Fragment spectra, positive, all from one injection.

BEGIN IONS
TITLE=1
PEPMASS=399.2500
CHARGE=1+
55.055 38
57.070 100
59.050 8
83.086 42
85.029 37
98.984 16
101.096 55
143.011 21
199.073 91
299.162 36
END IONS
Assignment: Composition C18H40O7P+; not identified further. Confidence 1.00. Retention 386 s.
Annotated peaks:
- 299.162 C12H28O6P+
- 199.073 C6H16O5P+
- 143.011 C2H8O5P+
- 101.096 C6H13O+
- 98.984 H4O4P+
- 85.029 C4H5O2+
- 83.086 C6H11+
- 59.050 C3H7O+
- 57.070 C4H9+
- 55.055 C4H7+

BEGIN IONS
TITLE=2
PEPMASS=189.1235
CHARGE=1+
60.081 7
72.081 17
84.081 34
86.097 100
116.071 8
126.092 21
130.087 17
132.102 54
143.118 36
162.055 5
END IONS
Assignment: Formula C8H16N2O3, ion [M+H]+. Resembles Gly-Ile (CCC(C)C(NC(=O)CN)C(=O)O) but not peak for peak; possibly an isomer. Retention 24 s.
Annotated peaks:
- 143.118 C7H15N2O+
- 132.102 C6H14NO2+
- 130.087 C6H12NO2+
- 126.092 C7H12NO+
- 116.071 C5H10NO2+
- 86.097 C5H12N+
- 84.081 C5H10N+
- 72.081 C4H10N+

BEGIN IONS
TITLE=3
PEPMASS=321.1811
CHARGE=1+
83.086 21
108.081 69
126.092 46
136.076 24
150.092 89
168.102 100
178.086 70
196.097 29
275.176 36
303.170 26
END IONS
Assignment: C17H25N2O4+; most likely C17H24N2O4 as [M+H]+. No structure assigned. Confidence 0.92. Retention 217 s.
Annotated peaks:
- 303.170 C17H23N2O3+
- 275.176 C16H23N2O2+
- 196.097 C10H14NO3+
- 178.086 C10H12NO2+
- 168.102 C9H14NO2+
- 150.092 C9H12NO+
- 136.076 C8H10NO+
- 126.092 C7H12NO+
- 108.081 C7H10N+
- 83.086 C6H11+

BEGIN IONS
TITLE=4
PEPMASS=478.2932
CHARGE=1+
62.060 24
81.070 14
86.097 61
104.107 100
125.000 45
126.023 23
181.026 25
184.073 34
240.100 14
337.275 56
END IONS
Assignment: Composition C23H45NO7P+; not identified further. Confidence 1.00. Retention 356 s.
Annotated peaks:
- 337.275 C21H37O3+
- 240.100 C8H19NO5P+
- 184.073 C5H15NO4P+
- 181.026 C5H10O5P+
- 125.000 C2H6O4P+
- 104.107 C5H14NO+
- 86.097 C5H12N+
- 81.070 C6H9+
- 62.060 C2H8NO+

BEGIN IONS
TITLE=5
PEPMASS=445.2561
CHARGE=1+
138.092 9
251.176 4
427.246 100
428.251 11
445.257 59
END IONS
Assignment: C24H38NaO6+; most likely C24H38O6 as [M+Na]+. No structure assigned. Confidence 0.92. Retention 285 s.
Annotated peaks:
- 445.257 C24H38NaO6+ precursor
- 427.246 C24H36NaO5+

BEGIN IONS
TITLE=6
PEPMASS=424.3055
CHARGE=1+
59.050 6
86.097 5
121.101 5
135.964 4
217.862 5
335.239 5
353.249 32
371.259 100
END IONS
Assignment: Composition C24H42NO5+; not identified further. Class: Steroids and steroid derivatives. Confidence 0.98. Retention 253 s.
Annotated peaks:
- 371.259 C24H35O3+
- 353.249 C24H33O2+
- 335.239 C24H31O+
- 121.101 C9H13+
- 59.050 C3H7O+

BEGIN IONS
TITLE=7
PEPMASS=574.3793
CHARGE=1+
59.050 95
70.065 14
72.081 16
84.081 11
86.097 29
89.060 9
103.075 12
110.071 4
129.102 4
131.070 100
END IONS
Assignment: Composition C26H56NO12+; not identified further. Confidence 0.93. Retention 250 s.
Annotated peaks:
- 131.070 C6H11O3+
- 103.075 C5H11O2+
- 89.060 C4H9O2+
- 59.050 C3H7O+

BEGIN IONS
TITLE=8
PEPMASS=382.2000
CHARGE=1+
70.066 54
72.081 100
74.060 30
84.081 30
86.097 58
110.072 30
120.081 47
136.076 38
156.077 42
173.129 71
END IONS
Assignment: C18H28N3O6+; most likely C18H27N3O6 as [M+H]+. No structure assigned. Class: Polypeptides. Confidence 0.97. Retention 34 s.
Candidates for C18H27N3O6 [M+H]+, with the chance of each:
- 0.52 Val-Thr-Tyr, CC(C)C(N)C(=O)NC(C(=O)NC(Cc1ccc(O)cc1)C(=O)O)C(C)O
- 0.03 Thr-Val-Tyr, CC(C)C(NC(=O)C(N)C(C)O)C(=O)NC(Cc1ccc(O)cc1)C(=O)O
- 0.45 not listed
Annotated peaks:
- 173.129 C8H17N2O2+
- 156.077 C6H10N3O2+
- 136.076 C8H10NO+
- 120.081 C8H10N+
- 110.072 C5H8N3+
- 86.097 C5H12N+
- 84.081 C5H10N+
- 74.060 C3H8NO+
- 72.081 C4H10N+
- 70.066 C4H8N+

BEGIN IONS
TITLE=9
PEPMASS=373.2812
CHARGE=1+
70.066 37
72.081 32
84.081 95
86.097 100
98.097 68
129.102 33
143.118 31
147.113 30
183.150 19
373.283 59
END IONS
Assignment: C18H37N4O4+; most likely C18H36N4O4 as [M+H]+. No structure assigned. Confidence 0.98. Retention 25 s.
Annotated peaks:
- 373.283 C18H37N4O4+ precursor
- 183.150 C10H19N2O+
- 147.113 C6H15N2O2+
- 143.118 C7H15N2O+
- 129.102 C6H13N2O+
- 98.097 C6H12N+
- 86.097 C5H12N+
- 84.081 C5H10N+
- 72.081 C4H10N+
- 70.066 C4H8N+

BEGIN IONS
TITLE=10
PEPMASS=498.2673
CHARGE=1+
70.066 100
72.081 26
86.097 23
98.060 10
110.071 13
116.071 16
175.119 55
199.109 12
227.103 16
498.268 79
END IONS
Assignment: C21H36N7O7+; most likely C21H35N7O7 as [M+H]+. No structure assigned. Confidence 0.91. Retention 133 s.
Annotated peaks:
- 498.268 C21H36N7O7+ precursor
- 227.103 C10H15N2O4+
- 199.109 C9H15N2O3+
- 175.119 C6H15N4O2+
- 116.071 C5H10NO2+
- 110.071 C5H8N3+
- 98.060 C5H8NO+
- 86.097 C5H12N+
- 72.081 C4H10N+
- 70.066 C4H8N+

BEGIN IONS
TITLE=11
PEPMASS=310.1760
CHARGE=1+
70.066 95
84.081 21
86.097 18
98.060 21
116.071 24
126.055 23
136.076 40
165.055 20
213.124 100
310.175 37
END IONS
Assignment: Composition C15H24N3O4+; not identified further. Class: Polypeptides. Possibly formed in the source. Confidence 0.99. Retention 21 s.
Annotated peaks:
- 310.175 C15H24N3O4+ precursor
- 213.124 C10H17N2O3+
- 165.055 C9H9O3+
- 136.076 C8H10NO+
- 126.055 C6H8NO2+
- 116.071 C5H10NO2+
- 98.060 C5H8NO+
- 86.097 C5H12N+
- 84.081 C5H10N+
- 70.066 C4H8N+

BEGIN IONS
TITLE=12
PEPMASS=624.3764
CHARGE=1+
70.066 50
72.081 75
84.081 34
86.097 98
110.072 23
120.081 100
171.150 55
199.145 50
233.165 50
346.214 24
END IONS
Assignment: C34H50N5O6+; most likely C34H49N5O6 as [M+H]+. No structure assigned. Confidence 0.91. Retention 240 s.
Candidates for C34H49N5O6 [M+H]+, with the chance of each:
- 0.18 CCC(C)C(NC(=O)C(Cc1ccccc1)NC(=O)C(NC(=O)C(N)C(C)C)C(C)C)C(=O)NC(Cc1ccccc1)C(=O)O (in silico)
- 0.82 not listed
Annotated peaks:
- 346.214 C19H28N3O3+
- 233.165 C14H21N2O+
- 199.145 C10H19N2O2+
- 171.150 C9H19N2O+
- 120.081 C8H10N+
- 110.072 C5H8N3+
- 86.097 C5H12N+
- 84.081 C5H10N+
- 72.081 C4H10N+
- 70.066 C4H8N+

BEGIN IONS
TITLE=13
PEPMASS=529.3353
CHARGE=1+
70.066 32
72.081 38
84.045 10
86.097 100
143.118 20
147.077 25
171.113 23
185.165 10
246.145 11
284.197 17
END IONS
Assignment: Composition C24H45N6O7+; not identified further. Confidence 0.91. Retention 160 s.
Annotated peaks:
- 284.197 C14H26N3O3+
- 246.145 C10H20N3O4+
- 185.165 C10H21N2O+
- 171.113 C8H15N2O2+
- 147.077 C5H11N2O3+
- 143.118 C7H15N2O+
- 86.097 C5H12N+
- 84.045 C4H6NO+
- 72.081 C4H10N+
- 70.066 C4H8N+

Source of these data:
Source: Mus musculus
Mass spectrometer: Q Exactive
This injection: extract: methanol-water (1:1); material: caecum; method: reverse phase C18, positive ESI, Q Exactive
Data set: ABX 3D Mouse Plates 1-16
MassIVE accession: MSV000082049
